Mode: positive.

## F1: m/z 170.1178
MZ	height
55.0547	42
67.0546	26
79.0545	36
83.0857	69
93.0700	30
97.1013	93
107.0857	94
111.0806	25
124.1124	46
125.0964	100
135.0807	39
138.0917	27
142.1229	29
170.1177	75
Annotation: Ion formula C9H16NO2+; adduct and structure open. Retention time: 2.5 min.
Assigned peaks: 170.1177: C9H16NO2+ (precursor); 142.1229: C8H16NO+ (CO lost); 138.0917: C8H12NO+ (CH4O lost); 135.0807: C9H11O+ (H2O + NH3 lost); 125.0964: C8H13O+ (CH3NO lost); 124.1124: C8H14N+ (CH2O2 lost); 111.0806: C7H11O+ (C2H5NO lost); 107.0857: C8H11+ (CH5NO2 lost); 97.1013: C7H13+ (C2H3NO2 lost); 93.0700: C7H9+ (C2H7NO2 lost); 83.0857: C6H11+ (C3H5NO2 lost); 79.0545: C6H7+ (C3H9NO2 lost); 67.0546: C5H7+; 55.0547: C4H7+

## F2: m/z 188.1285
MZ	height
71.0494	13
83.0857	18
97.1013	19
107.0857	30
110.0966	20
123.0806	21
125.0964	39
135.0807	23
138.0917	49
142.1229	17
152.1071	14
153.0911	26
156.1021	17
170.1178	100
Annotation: C9H18NO3+; most likely C9H17NO3 as [M+H]+. No structure assigned. Retention time: 2.5 min.
Ranked candidates for C9H17NO3 [M+H]+: 9-amino-9-oxononanoic acid, NC(=O)CCCCCCCC(=O)O, p=0.41; not listed, p=0.59
Assigned peaks: 170.1178: C9H16NO2+ (H2O lost); 156.1021: C8H14NO2+ (CH4O lost); 153.0911: C9H13O2+ (H2O + NH3 lost); 152.1071: C9H14NO+ (2 H2O lost); 142.1229: C8H16NO+ (CH2O2 lost); 138.0917: C8H12NO+ (CH6O2 lost); 135.0807: C9H11O+ (2 H2O + NH3 lost); 125.0964: C8H13O+ (CH5NO2 lost); 123.0806: C8H11O+ (CH7NO2 lost); 110.0966: C7H12N+ (C2H6O3 lost); 107.0857: C8H11+ (CH7NO3 lost); 97.1013: C7H13+ (C2H5NO3 lost); 83.0857: C6H11+; 71.0494: C4H7O+

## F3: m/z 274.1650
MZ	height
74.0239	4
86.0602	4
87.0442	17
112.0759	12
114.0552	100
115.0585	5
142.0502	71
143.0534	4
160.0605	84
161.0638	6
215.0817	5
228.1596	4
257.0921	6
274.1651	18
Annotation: C13H24NO5+; most likely C13H23NO5 as [M+H]+. No structure assigned. Class: Carboxylic acids and derivatives. Retention time: 2.5 min.
Ranked candidates for C13H23NO5 [M+H]+: CCCCCC(=O)CC(NCCCC(=O)O)C(=O)O (in silico), p=0.21; not listed, p=0.79
Assigned peaks: 274.1651: C13H24NO5+ (precursor); 160.0605: C6H10NO4+; 142.0502: C6H8NO3+; 114.0552: C5H8NO2+; 112.0759: C6H10NO+; 87.0442: C4H7O2+; 86.0602: C4H8NO+; 74.0239: C2H4NO2+

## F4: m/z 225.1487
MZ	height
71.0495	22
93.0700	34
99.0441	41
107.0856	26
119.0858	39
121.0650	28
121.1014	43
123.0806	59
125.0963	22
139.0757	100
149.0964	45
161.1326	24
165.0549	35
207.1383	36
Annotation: Ion formula C13H21O3+; adduct and structure open. Retention time: 2.5 min.
Assigned peaks: 207.1383: C13H19O2+ (H2O lost); 161.1326: C12H17+ (CH2O2 + H2O lost); 149.0964: C10H13O+ (C3H8O2 lost); 139.0757: C8H11O2+ (C5H10O lost); 125.0963: C8H13O+; 123.0806: C8H11O+; 121.1014: C9H13+; 121.0650: C8H9O+; 119.0858: C9H11+; 107.0856: C8H11+; 99.0441: C5H7O2+; 93.0700: C7H9+; 71.0495: C4H7O+

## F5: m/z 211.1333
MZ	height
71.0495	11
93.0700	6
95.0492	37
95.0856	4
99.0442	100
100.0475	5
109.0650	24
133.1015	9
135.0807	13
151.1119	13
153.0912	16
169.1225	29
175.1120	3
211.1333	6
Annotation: Ion formula C12H19O3+; adduct and structure open. Retention time: 2.3 min.
Assigned peaks: 211.1333: C12H19O3+ (precursor); 169.1225: C10H17O2+ (C2H2O lost); 153.0912: C9H13O2+ (C3H6O lost); 151.1119: C10H15O+ (C2H4O2 lost); 135.0807: C9H11O+ (C3H8O2 lost); 133.1015: C10H13+ (C2H6O3 lost); 109.0650: C7H9O+; 99.0442: C5H7O2+; 95.0492: C6H7O+; 93.0700: C7H9+; 71.0495: C4H7O+

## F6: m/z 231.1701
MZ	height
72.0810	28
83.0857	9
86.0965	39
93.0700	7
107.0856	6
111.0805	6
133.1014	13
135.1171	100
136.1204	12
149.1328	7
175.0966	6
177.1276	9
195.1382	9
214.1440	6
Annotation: C11H23N2O3+; most likely C11H22N2O3 as [M+H]+. No structure assigned. Class: Carboxylic acids and derivatives. Retention time: 2.6 min.
Assigned peaks: 214.1440: C11H20NO3+ (NH3 lost); 135.1171: C10H15+ (CH8N2O3 lost); 133.1014: C10H13+ (CH10N2O3 lost); 111.0805: C7H11O+; 107.0856: C8H11+; 93.0700: C7H9+; 86.0965: C5H12N+; 83.0857: C6H11+; 72.0810: C4H10N+

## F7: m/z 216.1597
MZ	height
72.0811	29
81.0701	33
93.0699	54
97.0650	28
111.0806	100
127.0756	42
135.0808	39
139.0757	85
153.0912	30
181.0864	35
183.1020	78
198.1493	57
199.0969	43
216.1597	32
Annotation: C11H22NO3+; most likely C11H21NO3 as [M+H]+. No structure assigned. Retention time: 2.4 min.
Assigned peaks: 216.1597: C11H22NO3+ (precursor); 198.1493: C11H20NO2+ (H2O lost); 153.0912: C9H13O2+ (C2H9NO lost); 139.0757: C8H11O2+ (C3H11NO lost); 135.0808: C9H11O+ (C2H11NO2 lost); 127.0756: C7H11O2+ (C4H11NO lost); 111.0806: C7H11O+; 97.0650: C6H9O+; 93.0699: C7H9+; 81.0701: C6H9+; 72.0811: C4H10N+

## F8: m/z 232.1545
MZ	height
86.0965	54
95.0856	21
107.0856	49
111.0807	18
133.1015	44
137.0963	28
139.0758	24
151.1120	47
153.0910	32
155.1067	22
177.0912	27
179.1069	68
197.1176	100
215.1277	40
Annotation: Ion formula C11H22NO4+; adduct and structure open. Retention time: 2.5 min.
Assigned peaks: 215.1277: C11H19O4+ (NH3 lost); 197.1176: C11H17O3+ (H2O + NH3 lost); 179.1069: C11H15O2+ (2 H2O + NH3 lost); 155.1067: C9H15O2+ (C2H7NO2 lost); 153.0910: C9H13O2+ (C2H9NO2 lost); 151.1120: C10H15O+ (CH7NO3 lost); 139.0758: C8H11O2+ (C3H11NO2 lost); 137.0963: C9H13O+ (C2H9NO3 lost); 133.1015: C10H13+ (CH9NO4 lost); 111.0807: C7H11O+; 107.0856: C8H11+; 95.0856: C7H11+

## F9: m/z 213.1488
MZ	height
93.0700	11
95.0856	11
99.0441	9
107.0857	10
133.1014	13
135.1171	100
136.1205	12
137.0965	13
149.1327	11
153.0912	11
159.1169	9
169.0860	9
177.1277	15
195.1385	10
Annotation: Ion formula C12H21O3+; adduct and structure open. Retention time: 2.6 min.
Assigned peaks: 195.1385: C12H19O2+ (H2O lost); 177.1277: C12H17O+ (2 H2O lost); 169.0860: C9H13O3+ (C3H8 lost); 159.1169: C12H15+ (3 H2O lost); 153.0912: C9H13O2+ (C3H8O lost); 149.1327: C11H17+ (CH2O2 + H2O lost); 137.0965: C9H13O+ (C3H8O2 lost); 135.1171: C10H15+ (C2H6O3 lost); 133.1014: C10H13+ (C2H8O3 lost); 107.0857: C8H11+; 99.0441: C5H7O2+; 95.0856: C7H11+; 93.0700: C7H9+

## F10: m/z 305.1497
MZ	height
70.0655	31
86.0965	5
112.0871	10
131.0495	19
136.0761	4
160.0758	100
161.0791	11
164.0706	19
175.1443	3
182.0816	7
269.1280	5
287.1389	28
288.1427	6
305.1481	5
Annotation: C16H21N2O4+; most likely C16H20N2O4 as [M+H]+. No structure assigned. Class: Indoles and derivatives. Retention time: 2.6 min.
Ranked candidates for C16H20N2O4 [M+H]+: O=C(O)CCCCC(=O)NCCc1c[nH]c2ccc(O)cc12 (in silico), p=0.20; not listed, p=0.80
Assigned peaks: 305.1481: C16H21N2O4+ (precursor); 287.1389: C16H19N2O3+ (H2O lost); 269.1280: C16H17N2O2+ (2 H2O lost); 182.0816: C9H12NO3+; 164.0706: C9H10NO2+; 160.0758: C10H10NO+; 136.0761: C8H10NO+; 131.0495: C9H7O+; 86.0965: C5H12N+; 70.0655: C4H8N+

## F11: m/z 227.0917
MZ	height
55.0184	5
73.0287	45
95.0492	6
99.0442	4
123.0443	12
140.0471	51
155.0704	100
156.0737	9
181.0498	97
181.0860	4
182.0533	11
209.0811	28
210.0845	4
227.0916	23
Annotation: C11H15O5+; most likely C11H14O5 as [M+H]+. No structure assigned. Class: Organooxygen compounds. Retention time: 2.4 min.
Ranked candidates for C11H14O5 [M+H]+: COc1cc(C(=O)CCO)cc(OC)c1O, p=0.44; COc1cc(C(=O)CCO)cc(CO)c1O, p=0.03; not listed, p=0.53
Assigned peaks: 227.0916: C11H15O5+ (precursor); 209.0811: C11H13O4+ (H2O lost); 181.0498: C9H9O4+ (C2H6O lost); 155.0704: C8H11O3+ (C3H4O2 lost); 140.0471: C7H8O3+•; 123.0443: C7H7O2+; 95.0492: C6H7O+; 73.0287: C3H5O2+; 55.0184: C3H3O+

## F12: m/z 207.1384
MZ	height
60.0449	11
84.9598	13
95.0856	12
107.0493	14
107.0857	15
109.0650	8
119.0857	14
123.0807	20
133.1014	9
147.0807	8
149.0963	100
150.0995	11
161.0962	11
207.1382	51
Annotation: Ion formula C13H19O2+; adduct and structure open. Retention time: 2.4 min.
Assigned peaks: 207.1382: C13H19O2+ (precursor); 161.0962: C11H13O+ (C2H6O lost); 149.0963: C10H13O+ (C3H6O lost); 147.0807: C10H11O+ (C3H8O lost); 133.1014: C10H13+ (C3H6O2 lost); 123.0807: C8H11O+ (C5H8O lost); 119.0857: C9H11+ (C4H8O2 lost); 109.0650: C7H9O+ (C6H10O lost); 107.0857: C8H11+; 107.0493: C7H7O+; 95.0856: C7H11+

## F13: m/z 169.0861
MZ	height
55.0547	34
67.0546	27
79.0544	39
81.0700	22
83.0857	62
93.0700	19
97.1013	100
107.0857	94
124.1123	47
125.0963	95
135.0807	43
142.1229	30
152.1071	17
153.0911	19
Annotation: Ion formula C9H13O3+; adduct and structure open. Retention time: 2.5 min.
Assigned peaks: 125.0963: C8H13O+ (CO2 lost); 107.0857: C8H11+ (CH2O3 lost); 97.1013: C7H13+ (C2O3 lost); 93.0700: C7H9+ (C2H4O3 lost); 83.0857: C6H11+ (C3H2O3 lost); 81.0700: C6H9+ (C3H4O3 lost); 79.0544: C6H7+ (C3H6O3 lost); 67.0546: C5H7+; 55.0547: C4H7+

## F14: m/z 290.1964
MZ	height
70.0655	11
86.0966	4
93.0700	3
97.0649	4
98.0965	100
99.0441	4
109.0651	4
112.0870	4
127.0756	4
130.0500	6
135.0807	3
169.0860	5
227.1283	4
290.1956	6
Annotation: Tentative composition C14H28NO5+. Retention time: 2.4 min.
Assigned peaks: 290.1956: C14H28NO5+ (precursor); 130.0500: C5H8NO3+; 98.0965: C6H12N+; 70.0655: C4H8N+

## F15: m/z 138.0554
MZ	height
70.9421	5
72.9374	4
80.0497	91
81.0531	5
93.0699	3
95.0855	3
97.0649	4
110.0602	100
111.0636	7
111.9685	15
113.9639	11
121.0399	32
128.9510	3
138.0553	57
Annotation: Ion formula C7H8NO2+; adduct and structure open. Retention time: 2.3 min.
Assigned peaks: 138.0553: C7H8NO2+ (precursor); 110.0602: C6H8NO+ (CO lost); 80.0497: C5H6N+ (C2H2O2 lost)

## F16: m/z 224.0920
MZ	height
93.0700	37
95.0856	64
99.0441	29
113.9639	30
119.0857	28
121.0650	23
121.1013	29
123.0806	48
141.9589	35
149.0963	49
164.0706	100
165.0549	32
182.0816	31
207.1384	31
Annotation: C11H14NO4+; most likely C11H13NO4 as [M+H]+. No structure assigned. Retention time: 2.4 min.
Assigned peaks: 182.0816: C9H12NO3+ (C2H2O lost); 165.0549: C9H9O3+ (C2H5NO lost); 164.0706: C9H10NO2+ (C2H4O2 lost); 149.0963: C10H13O+ (CHNO3 lost); 123.0806: C8H11O+; 121.1013: C9H13+; 121.0650: C8H9O+; 119.0857: C9H11+; 99.0441: C5H7O2+; 95.0856: C7H11+; 93.0700: C7H9+

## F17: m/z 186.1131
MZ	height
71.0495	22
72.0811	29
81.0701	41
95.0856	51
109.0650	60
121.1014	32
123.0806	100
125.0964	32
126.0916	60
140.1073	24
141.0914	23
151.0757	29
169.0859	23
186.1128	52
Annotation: Ion formula C9H16NO3+; adduct and structure open. Retention time: 2.6 min.
Assigned peaks: 186.1128: C9H16NO3+ (precursor); 169.0859: C9H13O3+ (NH3 lost); 151.0757: C9H11O2+ (H2O + NH3 lost); 141.0914: C8H13O2+ (CH3NO lost); 125.0964: C8H13O+ (CH3NO2 lost); 123.0806: C8H11O+ (CH5NO2 lost); 109.0650: C7H9O+ (C2H7NO2 lost); 95.0856: C7H11+ (C2H5NO3 lost); 81.0701: C6H9+; 71.0495: C4H7O+

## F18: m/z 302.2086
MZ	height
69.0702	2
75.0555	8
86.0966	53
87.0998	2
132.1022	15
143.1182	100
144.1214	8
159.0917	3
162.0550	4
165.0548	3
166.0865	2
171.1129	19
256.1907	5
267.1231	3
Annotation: C14H28N3O4+; most likely C14H27N3O4 as [M+H]+. No structure assigned. Retention time: 2.6 min.
Ranked candidates for C14H27N3O4 [M+H]+: Gly-Ile-Ile, CCC(C)C(NC(=O)C(NC(=O)CN)C(C)CC)C(=O)O, p=0.17; Gly-Leu-Ile, CCC(C)C(NC(=O)C(CC(C)C)NC(=O)CN)C(=O)O, p=0.05; Gly-Ile-Leu, CCC(C)C(NC(=O)CN)C(=O)NC(CC(C)C)C(=O)O, p=0.04; not listed, p=0.74
Assigned peaks: 171.1129: C8H15N2O2+; 143.1182: C7H15N2O+; 132.1022: C6H14NO2+; 86.0966: C5H12N+; 75.0555: C2H7N2O+

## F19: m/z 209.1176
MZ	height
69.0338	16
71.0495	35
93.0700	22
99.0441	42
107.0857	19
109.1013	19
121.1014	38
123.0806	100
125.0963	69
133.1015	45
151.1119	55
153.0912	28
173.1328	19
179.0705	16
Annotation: Ion formula C12H17O3+; adduct and structure open. Retention time: 2.6 min.
Assigned peaks: 179.0705: C10H11O3+ (C2H6 lost); 153.0912: C9H13O2+ (C3H4O lost); 151.1119: C10H15O+ (C2H2O2 lost); 133.1015: C10H13+ (C2H4O3 lost); 125.0963: C8H13O+ (C4H4O2 lost); 123.0806: C8H11O+ (C4H6O2 lost); 121.1014: C9H13+ (C3H4O3 lost); 109.1013: C8H13+; 107.0857: C8H11+; 99.0441: C5H7O2+; 93.0700: C7H9+; 71.0495: C4H7O+; 69.0338: C4H5O+

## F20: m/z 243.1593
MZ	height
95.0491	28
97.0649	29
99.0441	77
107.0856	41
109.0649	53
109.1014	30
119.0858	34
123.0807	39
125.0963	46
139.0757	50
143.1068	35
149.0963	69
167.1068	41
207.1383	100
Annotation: Formula only (level 4): C13H22O4, [M+H]+. Retention time: 2.5 min.
Assigned peaks: 207.1383: C13H19O2+ (2 H2O lost); 167.1068: C10H15O2+ (C3H8O2 lost); 149.0963: C10H13O+ (C3H10O3 lost); 143.1068: C8H15O2+; 139.0757: C8H11O2+; 125.0963: C8H13O+; 123.0807: C8H11O+; 119.0858: C9H11+; 109.1014: C8H13+; 109.0649: C7H9O+; 107.0856: C8H11+; 99.0441: C5H7O2+; 97.0649: C6H9O+; 95.0491: C6H7O+

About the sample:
Species: Homo sapiens
Instrument: Q Exactive
Study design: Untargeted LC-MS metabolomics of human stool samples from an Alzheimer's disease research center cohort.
Sample: material: stool
Data set: U19 Stanford ADRC Samples
Keywords: metabolomics, stool samples
